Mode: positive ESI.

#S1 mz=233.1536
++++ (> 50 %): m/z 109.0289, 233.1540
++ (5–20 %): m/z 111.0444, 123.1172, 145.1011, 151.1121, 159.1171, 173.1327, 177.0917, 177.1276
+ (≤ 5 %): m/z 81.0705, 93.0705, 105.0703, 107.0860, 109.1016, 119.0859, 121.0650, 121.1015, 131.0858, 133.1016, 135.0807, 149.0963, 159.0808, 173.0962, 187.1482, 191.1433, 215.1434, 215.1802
Composition C15H21O2+; not identified further. Retention 10.5 min.
Peak assignments: 109.0289 = C6H5O2+ (loss of C9H16); 111.0444 = C6H7O2+ (loss of C9H14); 119.0859 = C9H11+ (loss of C6H10O2); 121.1015 = C9H13+ (loss of C6H8O2); 123.1172 = C9H15+ (loss of C6H6O2); 145.1011 = C11H13+ (loss of C4H8O2); 151.1121 = C10H15O+ (loss of C5H6O); 159.1171 = C12H15+ (loss of C3H6O2); 173.1327 = C13H17+ (loss of C2H4O2); 177.0917 = C11H13O2+ (loss of C4H8); 177.1276 = C12H17O+ (loss of C3H4O); 191.1433 = C13H19O+ (loss of C2H2O); 215.1434 = C15H19O+ (loss of H2O); 233.1540 = C15H21O2+ precursor

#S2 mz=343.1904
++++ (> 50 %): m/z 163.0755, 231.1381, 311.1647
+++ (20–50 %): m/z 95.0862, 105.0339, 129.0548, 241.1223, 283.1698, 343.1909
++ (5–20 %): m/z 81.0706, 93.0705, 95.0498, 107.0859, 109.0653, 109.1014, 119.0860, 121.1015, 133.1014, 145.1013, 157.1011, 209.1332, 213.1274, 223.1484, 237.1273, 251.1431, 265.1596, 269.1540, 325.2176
Composition C21H27O4+; not identified further. Retention 10.5 min.
Peak assignments: 81.0706 = C6H9+; 93.0705 = C7H9+; 95.0498 = C6H7O+; 95.0862 = C7H11+; 105.0339 = C7H5O+; 107.0859 = C8H11+; 109.0653 = C7H9O+; 109.1014 = C8H13+; 119.0860 = C9H11+; 121.1015 = C9H13+; 129.0548 = C6H9O3+; 133.1014 = C10H13+; 145.1013 = C11H13+ (loss of C10H14O4); 157.1011 = C12H13+ (loss of C9H14O4); 163.0755 = C10H11O2+ (loss of C11H16O2); 209.1332 = C16H17+ (loss of C5H10O4); 213.1274 = C15H17O+ (loss of C6H10O3); 223.1484 = C17H19+ (loss of C4H8O4); 231.1381 = C15H19O2+ (loss of C6H8O2); 237.1273 = C17H17O+ (loss of C4H10O3); 241.1223 = C16H17O2+ (loss of C5H10O2); 251.1431 = C18H19O+ (loss of C3H8O3); 265.1596 = C19H21O+ (loss of C2H6O3); 269.1540 = C18H21O2+ (loss of C3H6O2); 283.1698 = C19H23O2+ (loss of C2H4O2); 311.1647 = C20H23O3+ (loss of CH4O); 343.1909 = C21H27O4+ precursor

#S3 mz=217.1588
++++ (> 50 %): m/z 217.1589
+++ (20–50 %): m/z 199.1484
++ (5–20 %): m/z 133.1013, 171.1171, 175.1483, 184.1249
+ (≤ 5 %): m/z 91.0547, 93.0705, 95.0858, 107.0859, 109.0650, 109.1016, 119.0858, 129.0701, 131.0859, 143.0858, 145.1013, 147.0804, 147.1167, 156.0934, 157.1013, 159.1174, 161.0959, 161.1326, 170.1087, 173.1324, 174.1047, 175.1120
Composition C15H21O+; not identified further. Retention 10.5 min.
Peak assignments: 91.0547 = C7H7+ (loss of C8H14O); 93.0705 = C7H9+ (loss of C8H12O); 95.0858 = C7H11+ (loss of C8H10O); 107.0859 = C8H11+ (loss of C7H10O); 109.0650 = C7H9O+ (loss of C8H12); 109.1016 = C8H13+ (loss of C7H8O); 119.0858 = C9H11+ (loss of C6H10O); 129.0701 = C10H9+ (loss of C5H12O); 131.0859 = C10H11+ (loss of C5H10O); 133.1013 = C10H13+ (loss of C5H8O); 143.0858 = C11H11+ (loss of C4H10O); 145.1013 = C11H13+ (loss of C4H8O); 147.0804 = C10H11O+ (loss of C5H10); 147.1167 = C11H15+ (loss of C4H6O); 157.1013 = C12H13+ (loss of C3H8O); 159.1174 = C12H15+ (loss of C3H6O); 161.0959 = C11H13O+ (loss of C4H8); 161.1326 = C12H17+ (loss of C3H4O); 171.1171 = C13H15+ (loss of C2H6O); 173.1324 = C13H17+ (loss of C2H4O); 175.1120 = C12H15O+ (loss of C3H6); 175.1483 = C13H19+ (loss of C2H2O); 184.1249 = C14H16+•; 199.1484 = C15H19+ (loss of H2O); 217.1589 = C15H21O+ precursor

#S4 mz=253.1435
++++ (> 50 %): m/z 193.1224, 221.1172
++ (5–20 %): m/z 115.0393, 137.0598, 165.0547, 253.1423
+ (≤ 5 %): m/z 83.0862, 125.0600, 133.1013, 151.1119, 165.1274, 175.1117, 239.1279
C14H21O4+; most likely C14H20O4 as [M+H]+. No structure assigned. Retention 10.5 min.
Peak assignments: 83.0862 = C6H11+ (loss of C8H10O4); 115.0393 = C5H7O3+ (loss of C9H14O); 137.0598 = C8H9O2+ (loss of C6H12O2); 165.0547 = C9H9O3+ (loss of C5H12O); 193.1224 = C12H17O2+ (loss of C2H4O2); 221.1172 = C13H17O3+ (loss of CH4O); 253.1423 = C14H21O4+ precursor
Possible structures for C14H20O4 [M+H]+ (probability): COC(=O)CCC(=O)C1=C(C)C(=O)CCC1(C)C (in silico) 0.09; COC(=O)C1(C)CC2C(=O)CC1(C)C(=O)C2(C)C 0.07; something else 0.84

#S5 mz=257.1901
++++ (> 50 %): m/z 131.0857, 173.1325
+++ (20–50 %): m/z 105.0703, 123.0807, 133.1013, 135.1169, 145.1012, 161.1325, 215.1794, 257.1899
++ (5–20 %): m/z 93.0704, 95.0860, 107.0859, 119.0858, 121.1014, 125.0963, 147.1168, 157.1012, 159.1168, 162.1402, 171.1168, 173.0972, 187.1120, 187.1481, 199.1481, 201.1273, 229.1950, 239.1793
Composition C18H25O+; not identified further. Retention 10.7 min.
Peak assignments: 93.0704 = C7H9+ (loss of C11H16O); 95.0860 = C7H11+ (loss of C11H14O); 105.0703 = C8H9+ (loss of C10H16O); 107.0859 = C8H11+ (loss of C10H14O); 119.0858 = C9H11+ (loss of C9H14O); 121.1014 = C9H13+ (loss of C9H12O); 123.0807 = C8H11O+ (loss of C10H14); 125.0963 = C8H13O+ (loss of C10H12); 131.0857 = C10H11+ (loss of C8H14O); 133.1013 = C10H13+ (loss of C8H12O); 135.1169 = C10H15+ (loss of C8H10O); 145.1012 = C11H13+ (loss of C7H12O); 147.1168 = C11H15+ (loss of C7H10O); 157.1012 = C12H13+ (loss of C6H12O); 159.1168 = C12H15+ (loss of C6H10O); 161.1325 = C12H17+ (loss of C6H8O); 171.1168 = C13H15+ (loss of C5H10O); 173.1325 = C13H17+ (loss of C5H8O); 187.1120 = C13H15O+ (loss of C5H10); 187.1481 = C14H19+ (loss of C4H6O); 199.1481 = C15H19+ (loss of C3H6O); 201.1273 = C14H17O+ (loss of C4H8); 215.1794 = C16H23+ (loss of C2H2O); 229.1950 = C17H25+ (loss of CO); 239.1793 = C18H23+ (loss of H2O); 257.1899 = C18H25O+ precursor

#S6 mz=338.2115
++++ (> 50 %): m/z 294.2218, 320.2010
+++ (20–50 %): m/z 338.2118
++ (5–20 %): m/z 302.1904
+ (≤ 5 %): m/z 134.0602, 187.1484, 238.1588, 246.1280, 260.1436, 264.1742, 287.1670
Composition C22H28NO2+; not identified further. Retention 10.7 min.
Peak assignments: 134.0602 = C8H8NO+; 187.1484 = C14H19+ (loss of C8H9NO2); 294.2218 = C21H28N+ (loss of CO2); 302.1904 = C22H24N+ (loss of 2 H2O); 320.2010 = C22H26NO+ (loss of H2O); 338.2118 = C22H28NO2+ precursor

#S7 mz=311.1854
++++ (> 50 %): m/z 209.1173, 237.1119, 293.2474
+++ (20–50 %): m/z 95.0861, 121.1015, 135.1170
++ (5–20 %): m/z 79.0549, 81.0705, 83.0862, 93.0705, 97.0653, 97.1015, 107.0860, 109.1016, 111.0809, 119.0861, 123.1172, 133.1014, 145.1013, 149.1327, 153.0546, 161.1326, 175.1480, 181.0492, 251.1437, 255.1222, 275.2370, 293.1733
C17H27O5+; most likely C17H26O5 as [M+H]+. No structure assigned. Retention 10.7 min.
Peak assignments: 79.0549 = C6H7+; 81.0705 = C6H9+; 83.0862 = C6H11+; 93.0705 = C7H9+; 95.0861 = C7H11+; 97.0653 = C6H9O+; 97.1015 = C7H13+; 107.0860 = C8H11+; 109.1016 = C8H13+; 111.0809 = C7H11O+; 119.0861 = C9H11+ (loss of C8H16O5); 121.1015 = C9H13+ (loss of C8H14O5); 123.1172 = C9H15+ (loss of C8H12O5); 133.1014 = C10H13+ (loss of C7H14O5); 135.1170 = C10H15+ (loss of C7H12O5); 145.1013 = C11H13+ (loss of C6H14O5); 149.1327 = C11H17+ (loss of C6H10O5); 153.0546 = C8H9O3+ (loss of C9H18O2); 161.1326 = C12H17+ (loss of C5H10O5); 175.1480 = C13H19+ (loss of C4H8O5); 209.1173 = C12H17O3+ (loss of C5H10O2)

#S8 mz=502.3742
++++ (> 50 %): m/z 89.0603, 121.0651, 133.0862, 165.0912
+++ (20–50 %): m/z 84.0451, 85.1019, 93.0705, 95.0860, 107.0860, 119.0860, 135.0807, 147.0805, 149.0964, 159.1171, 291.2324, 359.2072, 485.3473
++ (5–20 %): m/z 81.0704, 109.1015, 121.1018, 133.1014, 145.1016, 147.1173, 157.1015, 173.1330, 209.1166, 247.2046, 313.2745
Composition C27H52NO7+; not identified further. Retention 10.7 min.
Peak assignments: 81.0704 = C6H9+; 85.1019 = C6H13+; 93.0705 = C7H9+; 95.0860 = C7H11+; 107.0860 = C8H11+; 109.1015 = C8H13+; 119.0860 = C9H11+; 121.0651 = C8H9O+; 121.1018 = C9H13+; 133.1014 = C10H13+; 135.0807 = C9H11O+; 145.1016 = C11H13+; 147.0805 = C10H11O+; 147.1173 = C11H15+; 149.0964 = C10H13O+; 157.1015 = C12H13+; 159.1171 = C12H15+; 165.0912 = C10H13O2+; 173.1330 = C13H17+; 313.2745 = C19H37O3+ (loss of C8H15NO4); 359.2072 = C18H31O7+ (loss of C9H21N); 485.3473 = C27H49O7+ (loss of NH3)

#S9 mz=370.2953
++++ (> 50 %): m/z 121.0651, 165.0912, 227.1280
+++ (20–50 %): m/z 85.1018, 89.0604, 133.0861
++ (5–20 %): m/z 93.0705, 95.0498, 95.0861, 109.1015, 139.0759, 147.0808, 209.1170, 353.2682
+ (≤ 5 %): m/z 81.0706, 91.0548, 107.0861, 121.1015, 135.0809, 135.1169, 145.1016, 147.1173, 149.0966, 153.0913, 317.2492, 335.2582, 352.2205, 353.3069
C21H40NO4+; most likely C21H36O4 as [M+NH4]+. No structure assigned. Retention 10.7 min.
Peak assignments: 81.0706 = C6H9+; 85.1018 = C6H13+; 93.0705 = C7H9+; 95.0498 = C6H7O+; 95.0861 = C7H11+; 107.0861 = C8H11+; 109.1015 = C8H13+; 121.0651 = C8H9O+; 121.1015 = C9H13+; 139.0759 = C8H11O2+; 147.0808 = C10H11O+; 165.0912 = C10H13O2+; 227.1280 = C12H19O4+ (loss of C9H21N)
Possible structures for C21H36O4 [M+NH4]+ (probability): CCCCCCC(C)(C)c1ccc(OCCOCCOCCO)cc1 0.29; something else 0.71

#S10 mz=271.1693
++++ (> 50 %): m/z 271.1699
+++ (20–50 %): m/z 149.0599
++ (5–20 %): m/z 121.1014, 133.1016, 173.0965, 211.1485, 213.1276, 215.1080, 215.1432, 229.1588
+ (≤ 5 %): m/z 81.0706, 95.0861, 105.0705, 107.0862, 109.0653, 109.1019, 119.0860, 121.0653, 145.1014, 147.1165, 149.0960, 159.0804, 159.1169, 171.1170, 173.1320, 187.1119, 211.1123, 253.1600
Composition C18H23O2+; not identified further. Retention 10.7 min.
Peak assignments: 81.0706 = C6H9+ (loss of C12H14O2); 95.0861 = C7H11+ (loss of C11H12O2); 105.0705 = C8H9+ (loss of C10H14O2); 107.0862 = C8H11+ (loss of C10H12O2); 109.0653 = C7H9O+ (loss of C11H14O); 109.1019 = C8H13+ (loss of C10H10O2); 119.0860 = C9H11+ (loss of C9H12O2); 121.0653 = C8H9O+ (loss of C10H14O); 121.1014 = C9H13+ (loss of C9H10O2); 133.1016 = C10H13+ (loss of C8H10O2); 145.1014 = C11H13+ (loss of C7H10O2); 147.1165 = C11H15+ (loss of C7H8O2); 149.0599 = C9H9O2+ (loss of C9H14); 149.0960 = C10H13O+ (loss of C8H10O); 159.0804 = C11H11O+ (loss of C7H12O); 159.1169 = C12H15+ (loss of C6H8O2); 171.1170 = C13H15+ (loss of C5H8O2); 187.1119 = C13H15O+ (loss of C5H8O); 211.1123 = C15H15O+ (loss of C3H8O); 211.1485 = C16H19+ (loss of C2H4O2); 213.1276 = C15H17O+ (loss of C3H6O); 215.1080 = C14H15O2+ (loss of C4H8); 215.1432 = C15H19O+ (loss of C3H4O); 229.1588 = C16H21O+ (loss of C2H2O); 253.1600 = C18H21O+ (loss of H2O); 271.1699 = C18H23O2+ precursor

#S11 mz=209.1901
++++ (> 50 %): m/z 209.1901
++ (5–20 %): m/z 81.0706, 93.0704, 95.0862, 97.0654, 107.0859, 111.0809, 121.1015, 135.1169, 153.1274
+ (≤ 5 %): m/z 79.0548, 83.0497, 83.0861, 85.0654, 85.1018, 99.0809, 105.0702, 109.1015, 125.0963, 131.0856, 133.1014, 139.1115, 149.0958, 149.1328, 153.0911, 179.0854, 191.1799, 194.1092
Composition C14H25O+; not identified further. Retention 10.7 min.
Peak assignments: 79.0548 = C6H7+ (loss of C8H18O); 81.0706 = C6H9+ (loss of C8H16O); 83.0497 = C5H7O+ (loss of C9H18); 83.0861 = C6H11+ (loss of C8H14O); 85.0654 = C5H9O+ (loss of C9H16); 85.1018 = C6H13+ (loss of C8H12O); 93.0704 = C7H9+ (loss of C7H16O); 95.0862 = C7H11+ (loss of C7H14O); 97.0654 = C6H9O+ (loss of C8H16); 99.0809 = C6H11O+ (loss of C8H14); 105.0702 = C8H9+ (loss of C6H16O); 107.0859 = C8H11+ (loss of C6H14O); 109.1015 = C8H13+ (loss of C6H12O); 111.0809 = C7H11O+ (loss of C7H14); 121.1015 = C9H13+ (loss of C5H12O); 125.0963 = C8H13O+ (loss of C6H12); 135.1169 = C10H15+ (loss of C4H10O); 139.1115 = C9H15O+ (loss of C5H10); 149.1328 = C11H17+ (loss of C3H8O); 153.1274 = C10H17O+ (loss of C4H8); 191.1799 = C14H23+ (loss of H2O); 209.1901 = C14H25O+ precursor

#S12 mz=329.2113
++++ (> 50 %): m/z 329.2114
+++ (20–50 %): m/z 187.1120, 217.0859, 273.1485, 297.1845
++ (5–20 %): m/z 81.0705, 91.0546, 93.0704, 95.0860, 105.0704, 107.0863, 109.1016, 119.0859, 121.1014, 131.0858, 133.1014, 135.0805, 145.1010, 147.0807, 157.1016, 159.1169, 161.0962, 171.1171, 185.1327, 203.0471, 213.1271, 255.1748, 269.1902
Composition C21H29O3+; not identified further. Retention 10.7 min.
Peak assignments: 81.0705 = C6H9+; 91.0546 = C7H7+; 93.0704 = C7H9+; 95.0860 = C7H11+; 105.0704 = C8H9+; 107.0863 = C8H11+; 109.1016 = C8H13+; 119.0859 = C9H11+; 121.1014 = C9H13+; 131.0858 = C10H11+ (loss of C11H18O3); 133.1014 = C10H13+ (loss of C11H16O3); 135.0805 = C9H11O+ (loss of C12H18O2); 145.1010 = C11H13+ (loss of C10H16O3); 147.0807 = C10H11O+ (loss of C11H18O2); 157.1016 = C12H13+ (loss of C9H16O3); 159.1169 = C12H15+ (loss of C9H14O3); 161.0962 = C11H13O+ (loss of C10H16O2); 171.1171 = C13H15+ (loss of C8H14O3); 185.1327 = C14H17+ (loss of C7H12O3); 187.1120 = C13H15O+ (loss of C8H14O2); 217.0859 = C13H13O3+ (loss of C8H16); 255.1748 = C18H23O+ (loss of C3H6O2); 269.1902 = C19H25O+ (loss of C2H4O2); 273.1485 = C17H21O3+ (loss of C4H8); 329.2114 = C21H29O3+ precursor

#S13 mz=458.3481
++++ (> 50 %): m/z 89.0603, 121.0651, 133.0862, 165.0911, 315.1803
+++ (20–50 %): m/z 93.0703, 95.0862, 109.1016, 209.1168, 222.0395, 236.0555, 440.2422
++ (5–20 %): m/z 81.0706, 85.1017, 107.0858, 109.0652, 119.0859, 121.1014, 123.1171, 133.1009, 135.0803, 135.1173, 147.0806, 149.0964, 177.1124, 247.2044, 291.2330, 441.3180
C25H48NO6+; most likely C25H44O6 as [M+NH4]+. No structure assigned. Retention 10.7 min.
Peak assignments: 81.0706 = C6H9+; 85.1017 = C6H13+; 93.0703 = C7H9+; 95.0862 = C7H11+; 107.0858 = C8H11+; 109.0652 = C7H9O+; 109.1016 = C8H13+; 119.0859 = C9H11+; 121.0651 = C8H9O+; 121.1014 = C9H13+; 123.1171 = C9H15+; 133.1009 = C10H13+; 135.0803 = C9H11O+; 135.1173 = C10H15+; 147.0806 = C10H11O+; 149.0964 = C10H13O+; 165.0911 = C10H13O2+; 315.1803 = C16H27O6+ (loss of C9H21N)
Possible structures for C25H44O6 [M+NH4]+ (probability): CCCCCCC(C)(C)c1ccc(OCCOCCOCCOCCOCCO)cc1 0.15; CCCCCCCCCc1ccc(OCCOCCOCCOCCOCCO)cc1 0.12; something else 0.73

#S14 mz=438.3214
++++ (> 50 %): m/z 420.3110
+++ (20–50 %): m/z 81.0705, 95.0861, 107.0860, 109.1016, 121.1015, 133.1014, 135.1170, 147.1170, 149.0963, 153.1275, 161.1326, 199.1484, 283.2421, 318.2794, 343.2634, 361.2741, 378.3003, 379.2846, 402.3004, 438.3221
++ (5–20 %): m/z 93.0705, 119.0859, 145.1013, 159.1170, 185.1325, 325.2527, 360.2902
Composition C25H44NO5+; not identified further. Retention 10.8 min.
Peak assignments: 81.0705 = C6H9+; 93.0705 = C7H9+; 95.0861 = C7H11+; 107.0860 = C8H11+; 109.1016 = C8H13+; 119.0859 = C9H11+; 121.1015 = C9H13+; 133.1014 = C10H13+; 135.1170 = C10H15+; 145.1013 = C11H13+; 147.1170 = C11H15+; 149.0963 = C10H13O+; 153.1275 = C10H17O+; 159.1170 = C12H15+; 161.1326 = C12H17+; 185.1325 = C14H17+; 199.1484 = C15H19+; 318.2794 = C21H36NO+ (loss of C4H8O4); 325.2527 = C23H33O+ (loss of C2H11NO4); 343.2634 = C23H35O2+ (loss of C2H9NO3); 360.2902 = C23H38NO2+ (loss of C2H6O3); 361.2741 = C23H37O3+ (loss of C2H7NO2); 378.3003 = C23H40NO3+ (loss of C2H4O2); 379.2846 = C23H39O4+ (loss of C2H5NO); 402.3004 = C25H40NO3+ (loss of 2 H2O); 420.3110 = C25H42NO4+ (loss of H2O); 438.3221 = C25H44NO5+ precursor

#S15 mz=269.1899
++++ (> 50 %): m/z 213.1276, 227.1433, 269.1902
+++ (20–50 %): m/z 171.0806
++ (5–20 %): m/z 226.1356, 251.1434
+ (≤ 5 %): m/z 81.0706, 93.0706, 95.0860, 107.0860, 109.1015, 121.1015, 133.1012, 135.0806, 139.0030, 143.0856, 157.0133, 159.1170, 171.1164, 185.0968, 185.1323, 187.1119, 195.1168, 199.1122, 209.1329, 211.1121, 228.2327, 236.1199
Composition C19H25O+; not identified further. Retention 10.8 min.
Peak assignments: 81.0706 = C6H9+ (loss of C13H16O); 95.0860 = C7H11+ (loss of C12H14O); 107.0860 = C8H11+ (loss of C11H14O); 109.1015 = C8H13+ (loss of C11H12O); 133.1012 = C10H13+ (loss of C9H12O); 171.0806 = C12H11O+ (loss of C7H14); 185.0968 = C13H13O+ (loss of C6H12); 209.1329 = C16H17+ (loss of C3H8O); 213.1276 = C15H17O+ (loss of C4H8); 227.1433 = C16H19O+ (loss of C3H6); 269.1902 = C19H25O+ precursor

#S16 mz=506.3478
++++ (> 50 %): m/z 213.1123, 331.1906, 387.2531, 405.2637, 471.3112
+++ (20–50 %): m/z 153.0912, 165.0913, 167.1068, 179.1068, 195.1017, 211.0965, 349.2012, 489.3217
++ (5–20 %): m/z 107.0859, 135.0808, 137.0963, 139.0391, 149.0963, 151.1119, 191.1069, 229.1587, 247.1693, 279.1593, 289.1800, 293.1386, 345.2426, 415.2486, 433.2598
Composition C29H48NO6+; not identified further. Retention 10.8 min.
Peak assignments: 107.0859 = C8H11+; 135.0808 = C9H11O+; 137.0963 = C9H13O+; 139.0391 = C7H7O3+; 149.0963 = C10H13O+; 151.1119 = C10H15O+; 153.0912 = C9H13O2+; 165.0913 = C10H13O2+; 167.1068 = C10H15O2+; 179.1068 = C11H15O2+; 191.1069 = C12H15O2+; 195.1017 = C11H15O3+; 211.0965 = C11H15O4+; 213.1123 = C11H17O4+; 229.1587 = C16H21O+; 247.1693 = C16H23O2+; 279.1593 = C16H23O4+; 289.1800 = C18H25O3+; 293.1386 = C16H21O5+; 331.1906 = C20H27O4+ (loss of C9H21NO2); 345.2426 = C22H33O3+ (loss of C7H15NO3); 349.2012 = C20H29O5+ (loss of C9H19NO); 387.2531 = C24H35O4+ (loss of C5H13NO2); 405.2637 = C24H37O5+ (loss of C5H11NO); 433.2598 = C25H37O6+ (loss of C4H11N); 471.3112 = C29H43O5+ (loss of H2O + NH3); 489.3217 = C29H45O6+ (loss of NH3)

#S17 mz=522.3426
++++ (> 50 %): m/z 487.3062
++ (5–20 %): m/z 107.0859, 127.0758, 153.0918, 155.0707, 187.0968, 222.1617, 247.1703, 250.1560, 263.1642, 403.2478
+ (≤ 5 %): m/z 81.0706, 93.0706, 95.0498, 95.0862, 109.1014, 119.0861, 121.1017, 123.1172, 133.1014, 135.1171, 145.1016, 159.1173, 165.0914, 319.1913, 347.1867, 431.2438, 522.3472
Composition C29H48NO7+; not identified further. Retention 10.8 min.
Peak assignments: 81.0706 = C6H9+; 93.0706 = C7H9+; 95.0498 = C6H7O+; 95.0862 = C7H11+; 107.0859 = C8H11+; 109.1014 = C8H13+; 127.0758 = C7H11O2+; 133.1014 = C10H13+; 153.0918 = C9H13O2+; 155.0707 = C8H11O3+; 187.0968 = C9H15O4+; 247.1703 = C16H23O2+; 263.1642 = C16H23O3+; 319.1913 = C19H27O4+; 403.2478 = C24H35O5+ (loss of C5H13NO2); 487.3062 = C29H43O6+ (loss of H2O + NH3); 522.3472 = C29H48NO7+ precursor

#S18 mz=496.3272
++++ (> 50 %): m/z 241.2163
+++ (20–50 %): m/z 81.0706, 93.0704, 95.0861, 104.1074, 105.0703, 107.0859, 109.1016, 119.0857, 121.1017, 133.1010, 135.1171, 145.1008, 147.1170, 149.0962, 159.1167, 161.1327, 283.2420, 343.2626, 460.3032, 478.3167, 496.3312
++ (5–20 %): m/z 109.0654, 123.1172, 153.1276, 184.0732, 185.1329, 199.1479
Composition C27H46NO7+; not identified further. Retention 10.8 min.
Peak assignments: 81.0706 = C6H9+; 93.0704 = C7H9+; 95.0861 = C7H11+; 104.1074 = C5H14NO+; 105.0703 = C8H9+; 107.0859 = C8H11+; 109.0654 = C7H9O+; 109.1016 = C8H13+; 119.0857 = C9H11+; 121.1017 = C9H13+; 123.1172 = C9H15+; 133.1010 = C10H13+; 135.1171 = C10H15+; 145.1008 = C11H13+; 147.1170 = C11H15+; 149.0962 = C10H13O+; 153.1276 = C10H17O+; 159.1167 = C12H15+; 161.1327 = C12H17+; 184.0732 = C9H12O4+•; 185.1329 = C14H17+; 199.1479 = C15H19+; 241.2163 = C15H29O2+; 283.2420 = C21H31+; 478.3167 = C27H44NO6+ (loss of H2O); 496.3312 = C27H46NO7+ precursor

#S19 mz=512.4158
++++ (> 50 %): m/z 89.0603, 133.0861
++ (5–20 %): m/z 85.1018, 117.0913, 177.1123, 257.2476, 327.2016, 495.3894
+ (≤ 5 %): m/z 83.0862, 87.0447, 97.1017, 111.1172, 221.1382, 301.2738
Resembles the [M+NH4]+ spectrum of Polidocanol (CCCCCCCCCCCCOCCOCCOCCOCCOCCOCCOCCOCCOCCO, m/z 600.4681); the precursor differs by -C4H8O2. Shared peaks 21, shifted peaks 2. Formula C26H54O8, [M+NH4]+. The scaffold is a hypothesis. Retention 10.8 min.
Peak assignments: 83.0862 = C6H11+; 85.1018 = C6H13+; 87.0447 = C4H7O2+; 89.0603 = C4H9O2+; 97.1017 = C7H13+; 111.1172 = C8H15+; 117.0913 = C6H13O2+; 133.0861 = C6H13O3+; 177.1123 = C8H17O4+; 221.1382 = C10H21O5+; 257.2476 = C16H33O2+; 327.2016 = C14H31O8+ (loss of C12H27N); 495.3894 = C26H55O8+ (loss of NH3)

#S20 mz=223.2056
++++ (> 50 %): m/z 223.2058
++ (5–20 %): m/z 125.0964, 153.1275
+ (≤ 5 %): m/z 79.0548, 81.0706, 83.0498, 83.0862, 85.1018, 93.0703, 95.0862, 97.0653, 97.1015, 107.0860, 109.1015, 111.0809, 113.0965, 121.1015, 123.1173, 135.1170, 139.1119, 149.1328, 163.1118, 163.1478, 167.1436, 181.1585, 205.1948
Composition C15H27O+; not identified further. Retention 10.9 min.
Peak assignments: 79.0548 = C6H7+ (loss of C9H20O); 81.0706 = C6H9+ (loss of C9H18O); 83.0498 = C5H7O+ (loss of C10H20); 83.0862 = C6H11+ (loss of C9H16O); 85.1018 = C6H13+ (loss of C9H14O); 93.0703 = C7H9+ (loss of C8H18O); 95.0862 = C7H11+ (loss of C8H16O); 97.0653 = C6H9O+ (loss of C9H18); 97.1015 = C7H13+ (loss of C8H14O); 107.0860 = C8H11+ (loss of C7H16O); 109.1015 = C8H13+ (loss of C7H14O); 111.0809 = C7H11O+ (loss of C8H16); 113.0965 = C7H13O+ (loss of C8H14); 121.1015 = C9H13+ (loss of C6H14O); 123.1173 = C9H15+ (loss of C6H12O); 125.0964 = C8H13O+ (loss of C7H14); 135.1170 = C10H15+ (loss of C5H12O); 139.1119 = C9H15O+ (loss of C6H12); 149.1328 = C11H17+ (loss of C4H10O); 153.1275 = C10H17O+ (loss of C5H10); 163.1478 = C12H19+ (loss of C3H8O); 167.1436 = C11H19O+ (loss of C4H8); 181.1585 = C12H21O+ (loss of C3H6); 223.2058 = C15H27O+ precursor

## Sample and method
Source given for the study: environmental samples
MS platform: Q Exactive
Preparation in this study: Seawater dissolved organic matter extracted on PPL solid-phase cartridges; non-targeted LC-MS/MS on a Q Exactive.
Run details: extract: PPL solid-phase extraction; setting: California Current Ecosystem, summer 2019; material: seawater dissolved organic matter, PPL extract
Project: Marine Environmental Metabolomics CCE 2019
